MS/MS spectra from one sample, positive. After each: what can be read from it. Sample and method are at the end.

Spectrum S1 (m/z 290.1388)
strong (>30%): 290.139 [C16H20NO4+ (precursor)]
medium (5-30%): 86.096 [C5H12N+] 275.115 [C15H17NO4+•]
weak (<5%): 70.065 [C4H8N+] 74.060 [C3H8NO+] 81.034 [C5H5O+] 84.045 [C4H6NO+] 84.081 [C5H10N+] 93.070 [C7H9+] 95.049 [C6H7O+] 111.044 [C6H7O2+] 112.076 [C6H10NO+] 114.055 [C5H8NO2+] 116.071 [C5H10NO2+] 123.044 [C7H7O2+] 125.024 [C6H5O3+] 126.055 [C6H8NO2+] 130.087 [C6H12NO2+] 131.082 132.102 [C6H14NO2+] 137.060 [C8H9O2+] 151.076 [C9H11O2+] 152.071 [C8H10NO2+] 159.076 166.087 [C9H12NO2+] 176.071 [C10H10NO2+] 188.925 189.124 197.046 209.118 [C12H17O3+ (loss of C4H3NO)] 250.129 250.880 268.892 272.128 [C16H18NO3+ (loss of H2O)] 274.107 [C15H16NO4+ (loss of CH4)] 276.118
-> C16H20NO4+; most likely C16H19NO4 as [M+H]+. No structure assigned. Retention 65 s.

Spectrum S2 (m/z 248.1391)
strong (>30%): 114.066 [C4H8N3O+] 248.140 [C13H18N3O2+ (precursor)]
medium (5-30%): 81.034 [C5H5O+] 85.065 [C5H9O+] 91.054 [C7H7+] 105.070 [C8H9+] 117.070 [C9H9+] 121.102 [C9H13+] 124.087 [C6H10N3+] 150.038 167.107 [C10H15O2+ (loss of C3H3N3)] 185.118 213.076 231.113 [C13H15N2O2+ (loss of NH3)]
weak (<5%): 74.072 81.070 86.097 [C5H12N+] 101.060 109.065 [C7H9O+] 111.081 [C7H11O+] 113.059 115.070 147.081 149.096 [C10H13O+ (loss of C3H5N3O)] 153.055 155.071 167.071 168.110 176.107 185.082 202.089 204.102 224.928 230.082 230.129 [C13H16N3O+ (loss of H2O)] 232.097
-> C13H18N3O2+; most likely C13H17N3O2 as [M+H]+. No structure assigned. Retention 72 s.

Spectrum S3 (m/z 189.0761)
strong (>30%): 125.060 [C7H9O2+ (loss of CH2O2 + H2O)]
medium (5-30%): 81.034 [C5H5O+] 81.070 [C6H9+] 97.065 [C6H9O+ (loss of C2H4O4)] 109.065 [C7H9O+ (loss of CH4O4)] 111.044 [C6H7O2+ (loss of C2H6O3)] 126.063 127.075 [C7H11O2+ (loss of CH2O3)] 129.055 [C6H9O3+ (loss of C2H4O2)] 135.044 [C8H7O2+ (loss of 3 H2O)] 137.060 143.070 [C7H11O3+ (loss of CH2O2)] 146.060 147.117 153.055 [C8H9O3+ (loss of 2 H2O)] 155.070 167.977 171.065 [C8H11O4+ (loss of H2O)] 173.081
weak (<5%): 55.055 69.034 69.070 79.054 83.049 83.086 84.081 86.096 93.070 [C7H9+ (loss of CH4O5)] 99.044 107.086 118.065 121.966 125.096 130.050 144.085 153.091
-> Composition C8H13O5+; not identified further. Retention 74 s.

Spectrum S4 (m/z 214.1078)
strong (>30%): 70.065 [C4H8N+] 95.049 [C6H7O+] 99.044 [C5H7O2+] 109.065 [C7H9O+] 111.081 [C7H11O+] 116.071 [C5H10NO2+ (loss of C5H6O2)] 125.024 [C6H5O3+ (loss of C4H11NO)] 130.050 [C5H8NO3+ (loss of C5H8O)] 137.060 [C8H9O2+ (loss of C2H7NO2)] 151.076 [C9H11O2+ (loss of CH5NO2)] 152.034 [C7H6NO3+ (loss of C3H10O)] 155.071 [C8H11O3+ (loss of C2H5NO)] 168.102 [C9H14NO2+ (loss of CH2O2)] 169.086 [C9H13O3+ (loss of CH3NO)] 196.097 [C10H14NO3+ (loss of H2O)] 197.081 [C10H13O4+ (loss of NH3)] 214.108 [C10H16NO4+ (precursor)]
medium (5-30%): 67.055 [C5H7+] 71.049 [C4H7O+] 72.081 [C4H10N+] 81.070 [C6H9+] 83.049 [C5H7O+] 85.065 [C5H9O+] 88.076 [C4H10NO+] 90.055 [C3H8NO2+] 95.086 [C7H11+] 101.060 [C5H9O2+] 113.060 [C6H9O2+] 121.065 [C8H9O+ (loss of C2H7NO3)] 123.081 [C8H11O+ (loss of C2H5NO3)] 128.071 [C6H10NO2+ (loss of C4H6O2)] 139.076 [C8H11O2+ (loss of C2H5NO2)] 179.071 [C10H11O3+ (loss of H2O + NH3)] 179.107 181.086 199.099
-> Composition C10H16NO4+; not identified further. Retention 78 s.

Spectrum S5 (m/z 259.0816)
strong (>30%): 95.049 [C6H7O+] 143.107 [C8H15O2+] 153.055 [C8H9O3+] 195.066 [C10H11O4+ (loss of CH2O2 + H2O)] 214.053 223.060 [C11H11O5+ (loss of 2 H2O)] 232.072 241.071 [C11H13O6+ (loss of H2O)]
medium (5-30%): 70.065 83.049 [C5H7O+] 84.081 86.060 86.096 88.076 109.065 [C7H9O+] 111.044 [C6H7O2+] 121.065 [C8H9O+] 125.060 [C7H9O2+] 129.055 [C6H9O3+] 132.030 132.102 153.091 [C9H13O2+] 171.065 [C8H11O4+ (loss of C3H4O3)] 177.055 [C10H9O3+ (loss of CH6O4)] 181.050 [C9H9O4+ (loss of C2H6O3)] 195.102 196.097 197.129 207.102 213.076 [C10H13O5+ (loss of CH2O2)] 214.108 215.091 225.076 225.113 242.048 242.175
-> C11H15O7+ fits the precursor and fragments; [M+H]+ of C11H14O7. Structure not assigned. Retention 85 s.

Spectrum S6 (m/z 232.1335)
strong (>30%): 74.060 [C3H8NO+] 232.133 [C14H18NO2+ (precursor)]
medium (5-30%): 61.040 72.081 [C4H10N+] 84.081 [C5H10N+] 86.096 [C5H12N+] 132.102 [C6H14NO2+] 134.097 [C9H12N+ (loss of C5H6O2)] 136.076 [C8H10NO+ (loss of C6H8O)] 151.076 [C9H11O2+ (loss of C5H7N)] 151.099 [C9H13NO+•] 153.091 [C9H13O2+ (loss of C5H5N)] 181.086 187.144 199.097
weak (<5%): 56.050 [C3H6N+] 70.065 [C4H8N+] 81.034 [C5H5O+] 93.070 [C7H9+] 95.049 [C6H7O+] 109.065 [C7H9O+] 112.967 114.066 121.065 [C8H9O+] 133.076 137.060 [C8H9O2+ (loss of C6H9N)] 155.070 158.118 169.917 179.107 [C11H15O2+ (loss of C3H3N)] 185.081 197.081 197.118 214.053 215.139 217.072
-> Composition C14H18NO2+; not identified further. Retention 86 s.

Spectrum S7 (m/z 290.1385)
strong (>30%): 290.138 [C16H20NO4+ (precursor)]
medium (5-30%): 70.065 [C4H8N+] 72.081 [C4H10N+] 81.034 [C5H5O+] 84.081 [C5H10N+] 116.071 [C5H10NO2+] 137.060 [C8H9O2+] 151.076 [C9H11O2+] 188.925 200.129 201.055 [C12H9O3+ (loss of C4H11NO)] 230.081 [C13H12NO3+ (loss of C3H8O)] 243.065 244.133 [C15H18NO2+ (loss of CH2O2)] 246.134 250.880 268.891 272.092 272.128 [C16H18NO3+ (loss of H2O)]
weak (<5%): 69.034 [C4H5O+] 80.050 [C5H6N+] 86.096 [C5H12N+] 88.076 [C4H10NO+] 111.045 [C6H7O2+] 114.055 [C5H8NO2+] 124.076 [C7H10NO+] 130.086 [C6H12NO2+] 166.086 [C9H12NO2+] 197.045 209.118 [C12H17O3+ (loss of C4H3NO)] 215.071 [C13H11O3+ (loss of C3H9NO)] 216.074 245.081 [C14H13O4+ (loss of C2H7N)] 262.079 273.095 274.107
-> Composition C16H20NO4+; not identified further. Retention 88 s.

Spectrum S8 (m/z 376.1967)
strong (>30%): 181.086 [C10H13O3+] 199.097 [C10H15O4+]
medium (5-30%): 83.049 [C5H7O+] 84.081 86.097 87.032 88.039 95.049 [C6H7O+] 99.044 [C5H7O2+] 121.065 [C8H9O+] 122.060 126.092 128.071 128.107 132.102 178.123 [C11H16NO+] 196.134 [C11H18NO2+] 201.124 224.128 [C12H18NO3+] 242.139 [C12H20NO4+] 330.192 [C16H28NO6+ (loss of CH2O2)] 376.196 [C17H30NO8+ (precursor)]
weak (<5%): 69.070 72.081 74.024 84.045 98.097 111.081 129.102 130.087 132.012 139.039 [C7H7O3+] 142.087 144.102 225.131 332.127
-> Ion formula probably C17H30NO8+. Retention 90 s.

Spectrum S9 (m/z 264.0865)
strong (>30%): 204.066 [C11H10NO3+ (loss of C2H4O2)]
medium (5-30%): 70.065 [C4H8N+] 71.050 [C4H7O+] 84.081 [C5H10N+] 113.023 [C5H5O3+] 120.081 [C8H10N+] 122.072 134.060 [C8H8NO+] 137.060 [C8H9O2+] 152.071 [C8H10NO2+] 183.102 205.069 219.150 264.087 [C13H14NO5+ (precursor)]
weak (<5%): 69.070 81.034 86.097 87.044 99.044 101.060 119.005 158.060 165.091 [C10H13O2+ (loss of C3HNO3)] 166.086 186.056 201.113 209.097 211.097 218.082 219.114 220.096 228.065 246.077 [C13H12NO4+ (loss of H2O)] 246.113 248.092 248.129
-> C13H14NO5+; most likely C13H13NO5 as [M+H]+. No structure assigned. Retention 92 s.

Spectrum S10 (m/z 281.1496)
strong (>30%): 96.044 [C5H6NO+] 281.149 [C14H21N2O4+ (precursor)]
medium (5-30%): 69.070 [C5H9+] 72.081 [C4H10N+] 84.081 [C5H10N+] 87.044 [C4H7O2+] 88.039 [C3H6NO2+] 89.060 90.055 [C3H8NO2+] 109.101 [C8H13+] 110.060 [C6H8NO+] 133.086 137.024 [C7H5O3+] 141.066 [C6H9N2O2+] 166.086 [C9H12NO2+] 218.082 [C12H12NO3+ (loss of C2H9NO)] 222.076 [C11H12NO4+ (loss of C3H9N)] 238.108 [C12H16NO4+ (loss of C2H5N)] 246.076 263.091 264.087 264.123 [C14H18NO4+ (loss of NH3)] 265.107
weak (<5%): 55.055 [C4H7+] 83.049 [C5H7O+] 97.048 98.097 [C6H12N+] 116.071 [C5H10NO2+] 121.089 124.076 [C7H10NO+] 147.081 [C10H11O+] 149.060 [C9H9O2+] 186.035 194.082 [C10H12NO3+ (loss of C4H9NO)] 206.081 [C11H12NO3+ (loss of C3H9NO)] 236.091 [C12H14NO4+ (loss of C2H7N)]
-> Ion formula probably C14H21N2O4+. Retention 95 s.

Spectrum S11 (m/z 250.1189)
strong (>30%): 121.076 [C7H9N2+] 233.092 [C12H13N2O3+ (loss of NH3)] 250.119 [C12H16N3O3+ (precursor)]
medium (5-30%): 72.081 [C4H10N+] 83.049 [C5H7O+] 84.081 [C5H10N+] 85.065 [C5H9O+] 86.097 [C5H12N+] 87.044 [C4H7O2+] 101.060 [C5H9O2+] 111.081 [C7H11O+] 122.080 129.102 [C6H13N2O+] 137.060 [C8H9O2+] 139.087 [C7H11N2O+] 148.977 179.107 [C11H15O2+ (loss of CHN3O)] 186.122 189.067 [C10H9N2O2+ (loss of C2H7NO)] 204.066 [C11H10NO3+ (loss of CH6N2)] 204.103 204.114 [C11H14N3O+ (loss of CH2O2)] 205.087 205.096 206.082 [C11H12NO3+ (loss of CH4N2)] 206.118 207.077 [C10H11N2O3+ (loss of C2H5N)] 222.961 227.958 233.081 234.076 234.096 234.113
weak (<5%): 120.081 [C8H10N+]
-> Composition C12H16N3O3+; not identified further. Retention 97 s.

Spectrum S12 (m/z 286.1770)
strong (>30%): 116.071 [C5H10NO2+] 143.118 [C7H15N2O+]
medium (5-30%): 70.065 [C4H8N+] 75.056 [C2H7N2O+] 84.081 [C5H10N+] 86.097 [C5H12N+] 88.076 [C4H10NO+] 117.074 128.107 [C7H14NO+] 142.123 [C8H16NO+] 171.113 [C8H15N2O2+] 193.134 [C11H17N2O+ (loss of C2H7NO3)]
weak (<5%): 72.081 87.044 105.070 114.055 127.087 [C6H11N2O+] 144.122 178.087 189.092 208.884 223.097 233.080 235.060 250.807 251.091 264.873 268.120
-> C13H24N3O4+; most likely C13H23N3O4 as [M+H]+. No structure assigned. Class: Carboxylic acids and derivatives. Retention 104 s.
Candidates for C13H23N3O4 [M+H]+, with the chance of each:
46% Gly-Ile-Pro, CCC(C)C(NC(=O)CN)C(=O)N1CCCC1C(=O)O
4% Gly-Leu-Pro, CC(C)CC(NC(=O)CN)C(=O)N1CCCC1C(=O)O
50% not listed

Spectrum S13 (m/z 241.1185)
strong (>30%): 134.097 [C9H12N+] 197.129 [C10H17N2O2+ (loss of CO2)]
medium (5-30%): 70.065 [C4H8N+] 84.081 [C5H10N+] 99.044 [C5H7O2+] 130.087 [C6H12NO2+] 135.100 198.113 [C10H16NO3+ (loss of HNCO)] 198.132 224.092 [C11H14NO4+ (loss of NH3)]
weak (<5%): 55.055 68.050 [C4H6N+] 71.049 73.029 83.049 85.065 [C5H9O+] 86.097 95.086 97.065 [C6H9O+] 107.086 109.065 123.081 [C8H11O+] 152.107 153.055 161.096 165.092 167.070 178.087 179.071 179.107 195.066 196.097 [C10H14NO3+ (loss of CH3NO)] 207.102 223.096 223.133 225.076
-> C11H17N2O4+; most likely C11H16N2O4 as [M+H]+. No structure assigned. Class: Carboxylic acids and derivatives. Retention 107 s.
Candidates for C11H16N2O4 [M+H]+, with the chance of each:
12% NC(CCCCn1cccc1C(=O)O)C(=O)O (in silico)
88% not listed

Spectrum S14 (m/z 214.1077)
strong (>30%): 125.096 [C8H13O+ (loss of C2H3NO3)] 136.076 [C8H10NO+ (loss of C2H6O3)] 141.055 [C7H9O3+ (loss of C3H7NO)] 151.075 [C9H11O2+ (loss of CH5NO2)] 164.071 [C9H10NO2+ (loss of CH6O2)] 168.102 [C9H14NO2+ (loss of CH2O2)] 182.082 [C9H12NO3+ (loss of CH4O)] 196.097 [C10H14NO3+ (loss of H2O)] 214.108 [C10H16NO4+ (precursor)]
medium (5-30%): 70.065 [C4H8N+] 81.070 [C6H9+] 93.070 [C7H9+] 95.049 [C6H7O+] 95.086 [C7H11+] 99.044 [C5H7O2+] 109.065 [C7H9O+] 111.081 [C7H11O+] 113.060 [C6H9O2+] 122.060 [C7H8NO+ (loss of C3H8O3)] 123.081 [C8H11O+ (loss of C2H5NO3)] 127.076 [C7H11O2+ (loss of C3H5NO2)] 135.081 [C9H11O+ (loss of CH5NO3)] 137.060 [C8H9O2+ (loss of C2H7NO2)] 139.076 [C8H11O2+ (loss of C2H5NO2)] 140.107 [C8H14NO+ (loss of C2H2O3)] 153.091 [C9H13O2+ (loss of CH3NO2)] 155.070 [C8H11O3+ (loss of C2H5NO)] 158.117 [C8H16NO2+ (loss of C2O2)] 165.055 [C9H9O3+ (loss of CH7NO)] 167.071 [C9H11O3+ (loss of CH5NO)] 168.048 169.086 [C9H13O3+ (loss of CH3NO)] 169.097 179.070 [C10H11O3+ (loss of H2O + NH3)] 181.086 197.081 [C10H13O4+ (loss of NH3)]
-> Composition C10H16NO4+; not identified further. Retention 108 s.

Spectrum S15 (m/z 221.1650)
strong (>30%): 86.097 [C5H12N+] 204.139 [C13H18NO+ (loss of NH3)] 221.165 [C13H21N2O+ (precursor)]
medium (5-30%): 87.100 91.054 [C7H7+] 103.123 [C5H15N2+] 120.081 [C8H10N+] 149.024 163.039 163.123 [C10H15N2+ (loss of C3H6O)] 176.071 205.142
weak (<5%): 69.070 [C5H9+] 73.029 89.060 136.076 148.076 161.060 177.055 177.091 178.123 204.066
-> C13H21N2O+; most likely C13H20N2O as [M+H]+. No structure assigned. Class: Benzene and substituted derivatives. Retention 110 s.
Candidates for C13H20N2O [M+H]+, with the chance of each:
23% N-(5-aminopentyl)-2-phenylacetamide, NCCCCCNC(=O)Cc1ccccc1 (in silico)
77% not listed

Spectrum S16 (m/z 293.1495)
strong (>30%): 167.082 [C8H11N2O2+] 293.149 [C15H21N2O4+ (precursor)]
medium (5-30%): 70.065 [C4H8N+] 81.034 [C5H5O+] 84.081 [C5H10N+] 86.097 [C5H12N+] 96.044 [C5H6NO+] 114.055 [C5H8NO2+] 116.071 [C5H10NO2+] 136.076 [C8H10NO+] 164.038 168.085 188.071 [C11H10NO2+] 248.092 [C13H14NO4+ (loss of C2H7N)] 260.103 278.114
weak (<5%): 72.081 101.042 111.081 [C7H11O+] 120.081 122.027 127.039 129.103 130.087 139.087 152.107 166.086 202.086 217.133 220.097 230.081 247.145 265.118 276.086 276.123 277.106
-> Ion formula probably C15H21N2O4+. Retention 114 s.

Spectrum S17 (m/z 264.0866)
strong (>30%): 204.066 [C11H10NO3+ (loss of C2H4O2)]
medium (5-30%): 56.050 [C3H6N+] 70.065 [C4H8N+] 80.050 [C5H6N+] 84.081 [C5H10N+] 86.097 87.044 [C4H7O2+] 104.053 116.071 [C5H10NO2+] 120.081 [C8H10N+] 122.071 205.069 220.097 [C12H14NO3+ (loss of CO2)] 222.113 246.076 [C13H12NO4+ (loss of H2O)] 247.071 248.092 248.128 264.086 [C13H14NO5+ (precursor)]
weak (<5%): 69.070 72.081 81.034 [C5H5O+] 95.049 95.086 144.048 165.091 178.087 183.102 201.112 211.097 218.081 [C12H12NO3+ (loss of CH2O2)] 218.118 219.149 221.055 246.113 247.096
-> C13H14NO5+; most likely C13H13NO5 as [M+H]+. No structure assigned. Retention 116 s.

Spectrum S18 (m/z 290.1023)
strong (>30%): 272.092 [C15H14NO4+ (loss of H2O)] 290.102 [C15H16NO5+ (precursor)]
medium (5-30%): 70.065 [C4H8N+] 108.045 [C6H6NO+] 116.071 [C5H10NO2+] 123.044 [C7H7O2+] 139.039 [C7H7O3+] 165.055 [C9H9O3+] 230.081 [C13H12NO3+ (loss of C2H4O2)] 246.076 [C13H12NO4+ (loss of C2H4O)] 273.096
weak (<5%): 72.081 [C4H10N+] 80.050 [C5H6N+] 81.034 [C5H5O+] 84.081 [C5H10N+] 86.097 96.045 [C5H6NO+] 97.065 [C6H9O+] 109.052 [C6H7NO+•] 114.055 [C5H8NO2+] 124.076 [C7H10NO+] 126.055 [C6H8NO2+] 130.087 137.060 [C8H9O2+] 143.118 144.121 147.044 [C9H7O2+] 195.102 213.055 [C13H9O3+ (loss of C2H7NO2)] 227.070 [C14H11O3+ (loss of CH5NO2)] 231.085 237.112 244.097 [C14H14NO3+ (loss of CH2O2)] 244.134 255.123 273.076 [C15H13O5+ (loss of NH3)]
-> Composition C15H16NO5+; not identified further. Retention 117 s.

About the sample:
Sample origin: Homo sapiens
Instrument: Q Exactive
Study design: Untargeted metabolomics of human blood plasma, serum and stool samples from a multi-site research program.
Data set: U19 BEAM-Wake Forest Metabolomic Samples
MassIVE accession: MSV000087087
